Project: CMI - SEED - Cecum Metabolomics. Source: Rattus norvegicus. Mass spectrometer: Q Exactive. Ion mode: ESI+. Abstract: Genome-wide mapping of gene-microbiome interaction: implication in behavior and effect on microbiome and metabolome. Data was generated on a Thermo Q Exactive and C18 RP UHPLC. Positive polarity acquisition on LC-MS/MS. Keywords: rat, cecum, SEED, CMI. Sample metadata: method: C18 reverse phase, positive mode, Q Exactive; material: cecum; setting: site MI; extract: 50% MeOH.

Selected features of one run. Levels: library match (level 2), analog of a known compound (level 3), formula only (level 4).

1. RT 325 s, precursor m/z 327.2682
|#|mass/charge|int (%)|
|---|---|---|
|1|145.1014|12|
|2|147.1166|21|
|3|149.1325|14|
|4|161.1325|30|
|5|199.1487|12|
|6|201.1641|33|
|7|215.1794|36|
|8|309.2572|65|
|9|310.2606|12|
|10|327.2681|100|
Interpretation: Ion formula C23H35O+; adduct and structure open. Class: Steroids and steroid derivatives.
Candidates for C23H34O [M+H]+, with the chance of each: C=C1C=CCC23CCC4C(CCC5CC(O)CCC54C)C2CCC13 0.07; C#CC(C)C1CCC2C3CC=C4CC(O)CCC4(C)C3CCC12C 0.06; CC1CC(O)CC2CCC3=C4CCC5CCCCC5C4=CCC3C12 0.03; not listed 0.84
Peaks: m/z 145.1014 C11H13+; m/z 147.1166 C11H15+; m/z 149.1325 C11H17+; m/z 161.1325 C12H17+; m/z 199.1487 C15H19+; m/z 201.1641 C15H21+; m/z 215.1794 C16H23+; m/z 309.2572 C23H33+ (H2O lost); m/z 327.2681 C23H35O+ (precursor)

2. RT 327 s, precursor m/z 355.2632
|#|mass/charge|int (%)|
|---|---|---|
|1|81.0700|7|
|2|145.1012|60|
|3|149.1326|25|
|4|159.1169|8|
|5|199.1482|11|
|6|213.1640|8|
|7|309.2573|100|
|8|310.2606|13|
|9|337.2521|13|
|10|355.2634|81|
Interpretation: Ion formula C24H35O2+; adduct and structure open. Class: Steroids and steroid derivatives.
Peaks: m/z 81.0700 C6H9+; m/z 145.1012 C11H13+; m/z 149.1326 C11H17+; m/z 159.1169 C12H15+; m/z 199.1482 C15H19+; m/z 213.1640 C16H21+; m/z 309.2573 C23H33+ (CH2O2 lost); m/z 337.2521 C24H33O+ (H2O lost); m/z 355.2634 C24H35O2+ (precursor)

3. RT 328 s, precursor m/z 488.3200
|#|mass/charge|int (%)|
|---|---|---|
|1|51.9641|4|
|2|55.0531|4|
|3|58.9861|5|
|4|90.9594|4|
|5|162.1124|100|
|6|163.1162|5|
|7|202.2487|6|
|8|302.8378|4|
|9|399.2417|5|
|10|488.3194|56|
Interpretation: Not annotated.

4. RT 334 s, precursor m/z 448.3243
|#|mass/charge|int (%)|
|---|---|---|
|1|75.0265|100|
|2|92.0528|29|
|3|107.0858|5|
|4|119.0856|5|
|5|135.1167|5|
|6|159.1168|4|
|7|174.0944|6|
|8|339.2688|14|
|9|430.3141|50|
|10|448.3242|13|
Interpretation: Tentative composition C27H46NO2S+.
Peaks: m/z 75.0265 C3H7S+; m/z 92.0528 C3H10NS+; m/z 107.0858 C8H11+; m/z 119.0856 C9H11+; m/z 135.1167 C10H15+; m/z 159.1168 C12H15+; m/z 174.0944 C8H16NOS+; m/z 339.2688 C24H35O+; m/z 430.3141 C27H44NOS+ (H2O lost); m/z 448.3242 C27H46NO2S+ (precursor)

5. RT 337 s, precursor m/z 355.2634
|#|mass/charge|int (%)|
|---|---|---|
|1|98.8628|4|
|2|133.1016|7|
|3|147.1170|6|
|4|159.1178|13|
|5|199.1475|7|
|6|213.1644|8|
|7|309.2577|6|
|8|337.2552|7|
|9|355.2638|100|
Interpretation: Ion formula C24H35O2+; adduct and structure open.
Peaks: m/z 133.1016 C10H13+; m/z 147.1170 C11H15+; m/z 159.1178 C12H15+; m/z 199.1475 C15H19+; m/z 213.1644 C16H21+; m/z 309.2577 C23H33+ (CH2O2 lost); m/z 355.2638 C24H35O2+ (precursor)

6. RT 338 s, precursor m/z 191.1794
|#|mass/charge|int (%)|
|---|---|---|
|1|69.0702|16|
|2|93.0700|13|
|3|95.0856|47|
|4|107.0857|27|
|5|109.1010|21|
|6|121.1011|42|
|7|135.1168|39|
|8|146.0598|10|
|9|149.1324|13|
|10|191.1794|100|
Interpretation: Ion formula C14H23+; adduct and structure open.
Peaks: m/z 69.0702 C5H9+; m/z 93.0700 C7H9+ (C7H14 lost); m/z 95.0856 C7H11+ (C7H12 lost); m/z 107.0857 C8H11+ (C6H12 lost); m/z 109.1010 C8H13+ (C6H10 lost); m/z 121.1011 C9H13+ (C5H10 lost); m/z 135.1168 C10H15+ (C4H8 lost); m/z 149.1324 C11H17+ (C3H6 lost); m/z 191.1794 C14H23+ (precursor)

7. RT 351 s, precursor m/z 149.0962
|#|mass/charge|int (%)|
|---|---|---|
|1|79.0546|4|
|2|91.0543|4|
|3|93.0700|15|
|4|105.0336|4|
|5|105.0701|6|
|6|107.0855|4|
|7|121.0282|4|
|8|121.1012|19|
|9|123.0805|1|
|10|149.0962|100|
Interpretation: Ion formula C10H13O+; adduct and structure open.
Peaks: m/z 79.0546 C6H7+ (C4H6O lost); m/z 91.0543 C7H7+ (C3H6O lost); m/z 93.0700 C7H9+ (C3H4O lost); m/z 105.0336 C7H5O+ (C3H8 lost); m/z 105.0701 C8H9+ (C2H4O lost); m/z 107.0855 C8H11+ (C2H2O lost); m/z 121.1012 C9H13+ (CO lost); m/z 123.0805 C8H11O+ (C2H2 lost); m/z 149.0962 C10H13O+ (precursor)

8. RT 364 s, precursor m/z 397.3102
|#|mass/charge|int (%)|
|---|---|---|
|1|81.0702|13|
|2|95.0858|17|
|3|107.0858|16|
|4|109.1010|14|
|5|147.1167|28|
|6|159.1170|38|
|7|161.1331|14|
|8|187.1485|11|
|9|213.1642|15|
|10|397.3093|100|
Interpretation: Ion formula C27H41O2+; adduct and structure open. Class: Steroids and steroid derivatives.
Peaks: m/z 81.0702 C6H9+; m/z 95.0858 C7H11+; m/z 107.0858 C8H11+; m/z 109.1010 C8H13+; m/z 147.1167 C11H15+; m/z 159.1170 C12H15+; m/z 161.1331 C12H17+; m/z 187.1485 C14H19+; m/z 213.1642 C16H21+; m/z 397.3093 C27H41O2+ (precursor)

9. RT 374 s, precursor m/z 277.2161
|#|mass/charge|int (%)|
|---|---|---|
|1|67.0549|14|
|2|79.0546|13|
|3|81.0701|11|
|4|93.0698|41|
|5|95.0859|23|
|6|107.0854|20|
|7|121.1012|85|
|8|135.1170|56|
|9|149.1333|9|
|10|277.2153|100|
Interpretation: Ion formula C18H29O2+; adduct and structure open. Class: Fatty Acyls.
Peaks: m/z 67.0549 C5H7+; m/z 79.0546 C6H7+; m/z 81.0701 C6H9+; m/z 93.0698 C7H9+; m/z 95.0859 C7H11+; m/z 107.0854 C8H11+; m/z 121.1012 C9H13+; m/z 135.1170 C10H15+; m/z 149.1333 C11H17+; m/z 277.2153 C18H29O2+ (precursor)

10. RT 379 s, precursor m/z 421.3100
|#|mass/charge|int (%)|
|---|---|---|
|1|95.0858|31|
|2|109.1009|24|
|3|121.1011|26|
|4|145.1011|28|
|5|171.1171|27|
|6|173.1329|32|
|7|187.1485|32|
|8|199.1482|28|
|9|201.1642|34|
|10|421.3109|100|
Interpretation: Ion formula C29H41O2+; adduct and structure open.
Peaks: m/z 95.0858 C7H11+; m/z 109.1009 C8H13+; m/z 121.1011 C9H13+; m/z 145.1011 C11H13+; m/z 171.1171 C13H15+; m/z 173.1329 C13H17+; m/z 187.1485 C14H19+; m/z 199.1482 C15H19+; m/z 201.1642 C15H21+; m/z 421.3109 C29H41O2+ (precursor)

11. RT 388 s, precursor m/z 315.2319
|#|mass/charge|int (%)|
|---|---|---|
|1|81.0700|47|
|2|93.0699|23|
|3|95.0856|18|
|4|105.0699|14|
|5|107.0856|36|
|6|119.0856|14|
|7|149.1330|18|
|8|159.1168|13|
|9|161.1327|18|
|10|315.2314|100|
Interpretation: Ion formula C21H31O2+; adduct and structure open. Class: Steroids and steroid derivatives.
Peaks: m/z 81.0700 C6H9+; m/z 93.0699 C7H9+; m/z 95.0856 C7H11+; m/z 105.0699 C8H9+; m/z 107.0856 C8H11+; m/z 119.0856 C9H11+; m/z 149.1330 C11H17+; m/z 159.1168 C12H15+; m/z 161.1327 C12H17+; m/z 315.2314 C21H31O2+ (precursor)

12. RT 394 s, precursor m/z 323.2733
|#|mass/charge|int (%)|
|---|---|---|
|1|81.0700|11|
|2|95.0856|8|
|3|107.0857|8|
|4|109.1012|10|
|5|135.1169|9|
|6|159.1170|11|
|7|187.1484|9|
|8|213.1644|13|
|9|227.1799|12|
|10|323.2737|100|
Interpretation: Ion formula C24H35+; adduct and structure open.
Peaks: m/z 81.0700 C6H9+; m/z 95.0856 C7H11+; m/z 107.0857 C8H11+; m/z 109.1012 C8H13+; m/z 135.1169 C10H15+; m/z 159.1170 C12H15+; m/z 187.1484 C14H19+; m/z 213.1644 C16H21+; m/z 227.1799 C17H23+ (C7H12 lost); m/z 323.2737 C24H35+ (precursor)

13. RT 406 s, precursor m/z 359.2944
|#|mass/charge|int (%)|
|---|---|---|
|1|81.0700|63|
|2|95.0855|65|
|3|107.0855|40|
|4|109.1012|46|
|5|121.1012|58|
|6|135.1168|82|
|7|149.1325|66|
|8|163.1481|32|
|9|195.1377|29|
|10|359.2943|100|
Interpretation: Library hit: Lithocholic acid; C24H40O3; [M+H-H2O]+; CC(CCC(=O)O)C1CCC2C3CCC4CC(O)CCC4(C)C3CCC12C. Isomers are not excluded. (Lipids and lipid-like molecules / Steroids and steroid derivatives).
Peaks: m/z 81.0700 C6H9+; m/z 95.0855 C7H11+; m/z 107.0855 C8H11+; m/z 109.1012 C8H13+; m/z 121.1012 C9H13+; m/z 135.1168 C10H15+; m/z 149.1325 C11H17+; m/z 163.1481 C12H19+; m/z 195.1377 C12H19O2+; m/z 359.2943 C24H39O2+ (precursor)

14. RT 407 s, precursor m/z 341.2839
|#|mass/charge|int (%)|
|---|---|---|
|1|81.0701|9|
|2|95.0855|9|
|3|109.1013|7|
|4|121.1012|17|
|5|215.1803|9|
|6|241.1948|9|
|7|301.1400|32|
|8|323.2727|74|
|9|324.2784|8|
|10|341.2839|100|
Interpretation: Ion formula C24H37O+; adduct and structure open. Class: Steroids and steroid derivatives.
Candidates, with the chance of each: CC(CCC=O)C1CCC2C3CCC4CC(O)CCC4(C)C3=CCC12C as [M+H-H2O]+ 0.04; CC(=O)CCCC1CCC2C3CC=C4CC(O)CCC4(C)C3CCC12C as [M+H-H2O]+ 0.03; Lithocholic acid, CC(CCC(=O)O)C1CCC2C3CCC4CC(O)CCC4(C)C3CCC12C as [M+H-2H2O]+ 0.03; not listed 0.90
Peaks: m/z 81.0701 C6H9+; m/z 95.0855 C7H11+; m/z 109.1013 C8H13+; m/z 121.1012 C9H13+; m/z 215.1803 C16H23+; m/z 241.1948 C18H25+; m/z 323.2727 C24H35+ (H2O lost); m/z 341.2839 C24H37O+ (precursor)

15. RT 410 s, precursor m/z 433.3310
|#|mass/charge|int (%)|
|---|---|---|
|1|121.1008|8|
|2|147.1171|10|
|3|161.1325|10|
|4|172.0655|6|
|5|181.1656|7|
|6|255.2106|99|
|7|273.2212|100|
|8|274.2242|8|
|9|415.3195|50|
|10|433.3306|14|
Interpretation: Ion formula C27H45O4+; adduct and structure open.
Peaks: m/z 121.1008 C9H13+; m/z 147.1171 C11H15+; m/z 161.1325 C12H17+; m/z 255.2106 C19H27+; m/z 273.2212 C19H29O+; m/z 415.3195 C27H43O3+ (H2O lost); m/z 433.3306 C27H45O4+ (precursor)

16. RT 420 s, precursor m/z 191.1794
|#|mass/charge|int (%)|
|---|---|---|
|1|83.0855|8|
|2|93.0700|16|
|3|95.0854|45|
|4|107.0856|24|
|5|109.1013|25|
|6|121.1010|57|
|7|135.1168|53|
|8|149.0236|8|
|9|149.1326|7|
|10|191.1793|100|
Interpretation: Ion formula C14H23+; adduct and structure open.
Peaks: m/z 83.0855 C6H11+; m/z 93.0700 C7H9+ (C7H14 lost); m/z 95.0854 C7H11+ (C7H12 lost); m/z 107.0856 C8H11+ (C6H12 lost); m/z 109.1013 C8H13+ (C6H10 lost); m/z 121.1010 C9H13+ (C5H10 lost); m/z 135.1168 C10H15+ (C4H8 lost); m/z 149.1326 C11H17+ (C3H6 lost); m/z 191.1793 C14H23+ (precursor)

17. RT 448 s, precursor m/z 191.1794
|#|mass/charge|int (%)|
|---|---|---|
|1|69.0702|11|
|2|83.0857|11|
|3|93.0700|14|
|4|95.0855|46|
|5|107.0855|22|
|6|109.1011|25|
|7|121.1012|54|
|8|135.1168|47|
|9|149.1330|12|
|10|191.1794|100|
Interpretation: Ion formula C14H23+; adduct and structure open.
Peaks: m/z 69.0702 C5H9+; m/z 83.0857 C6H11+; m/z 93.0700 C7H9+ (C7H14 lost); m/z 95.0855 C7H11+ (C7H12 lost); m/z 107.0855 C8H11+ (C6H12 lost); m/z 109.1011 C8H13+ (C6H10 lost); m/z 121.1012 C9H13+ (C5H10 lost); m/z 135.1168 C10H15+ (C4H8 lost); m/z 149.1330 C11H17+ (C3H6 lost); m/z 191.1794 C14H23+ (precursor)

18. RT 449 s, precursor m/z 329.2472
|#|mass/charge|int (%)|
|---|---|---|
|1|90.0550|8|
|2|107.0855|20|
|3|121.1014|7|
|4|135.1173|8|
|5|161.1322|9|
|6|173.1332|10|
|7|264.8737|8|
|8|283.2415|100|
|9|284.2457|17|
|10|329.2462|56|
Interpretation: Ion formula C22H33O2+; adduct and structure open.
Candidates for C22H32O2 [M+H]+, with the chance of each: CC(C(=O)O)=C1CCC2C3CCC4=CCCCC4(C)C3CCC12C 0.04; CC=C1CCC2C3CC=C4CC(OC=O)CCC4(C)C3CCC12C (in silico) 0.04; C=CCC1(C(=O)O)CCCC2(C)C3CCC(C(C)C)=CC3=CCC12 0.04; not listed 0.88
Peaks: m/z 107.0855 C8H11+; m/z 121.1014 C9H13+; m/z 135.1173 C10H15+; m/z 161.1322 C12H17+; m/z 173.1332 C13H17+; m/z 283.2415 C21H31+ (CH2O2 lost); m/z 329.2462 C22H33O2+ (precursor)

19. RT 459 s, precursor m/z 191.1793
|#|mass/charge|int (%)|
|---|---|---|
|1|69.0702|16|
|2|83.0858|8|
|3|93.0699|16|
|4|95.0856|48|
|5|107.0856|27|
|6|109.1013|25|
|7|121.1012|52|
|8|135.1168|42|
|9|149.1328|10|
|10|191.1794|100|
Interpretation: Ion formula C14H23+; adduct and structure open.
Peaks: m/z 69.0702 C5H9+; m/z 83.0858 C6H11+; m/z 93.0699 C7H9+ (C7H14 lost); m/z 95.0856 C7H11+ (C7H12 lost); m/z 107.0856 C8H11+ (C6H12 lost); m/z 109.1013 C8H13+ (C6H10 lost); m/z 121.1012 C9H13+ (C5H10 lost); m/z 135.1168 C10H15+ (C4H8 lost); m/z 149.1328 C11H17+ (C3H6 lost); m/z 191.1794 C14H23+ (precursor)

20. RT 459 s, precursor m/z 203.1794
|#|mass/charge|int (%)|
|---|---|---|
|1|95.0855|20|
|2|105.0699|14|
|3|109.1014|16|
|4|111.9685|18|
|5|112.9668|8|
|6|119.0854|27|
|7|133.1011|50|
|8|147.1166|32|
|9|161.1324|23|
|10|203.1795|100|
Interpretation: Ion formula C15H23+; adduct and structure open.
Peaks: m/z 95.0855 C7H11+; m/z 105.0699 C8H9+ (C7H14 lost); m/z 109.1014 C8H13+ (C7H10 lost); m/z 119.0854 C9H11+ (C6H12 lost); m/z 133.1011 C10H13+ (C5H10 lost); m/z 147.1166 C11H15+ (C4H8 lost); m/z 161.1324 C12H17+ (C3H6 lost); m/z 203.1795 C15H23+ (precursor)
